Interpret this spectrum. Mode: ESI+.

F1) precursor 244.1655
strong (>30%): 244.1653 [C11H22N3O3+ precursor] 226.1553 [C11H20N3O2+ (loss of H2O)] 129.1024 [C6H13N2O+] 114.0917 [C6H12NO+]
medium (5-30%): 227.1391 [C11H19N2O3+ (loss of NH3)] 209.1286 [C11H17N2O2+ (loss of H2O + NH3)] 208.1444 [C11H18N3O+ (loss of 2 H2O)] 198.1605 [C10H20N3O+ (loss of CH2O2)] 185.1284 [C9H17N2O2+ (loss of C2H5NO)] 183.1493 [C10H19N2O+ (loss of CH3NO2)] 146.1289 [C6H16N3O+ (loss of C5H6O2)] 128.1073 [C7H14NO+] 116.0710 [C5H10NO2+] 112.0763 [C6H10NO+] 86.0971 [C5H12N+] 85.0766 [C4H9N2+] 84.0813 [C5H10N+] 72.0814 [C4H10N+] 70.0658 [C4H8N+]
weak (<5%): 196.1443 [C10H18N3O+ (loss of CH4O2)] 158.0921 [C6H12N3O2+ (loss of C5H10O)] 99.0445 [C5H7O2+] 98.0608 [C5H8NO+]
Assignment: C11H22N3O3+; most likely C11H21N3O3 as [M+H]+. No structure assigned. Retention 164 s.

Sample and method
Species: Caenorhabditis elegans
Instrument: Q Exactive HF
Study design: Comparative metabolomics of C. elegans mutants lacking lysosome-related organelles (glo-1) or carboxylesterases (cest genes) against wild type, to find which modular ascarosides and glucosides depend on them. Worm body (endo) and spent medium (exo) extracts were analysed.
Genotype: glo-1 null mutant
Material: spent medium (exo-metabolome)
Method: MS2 acquisition: top5
Title: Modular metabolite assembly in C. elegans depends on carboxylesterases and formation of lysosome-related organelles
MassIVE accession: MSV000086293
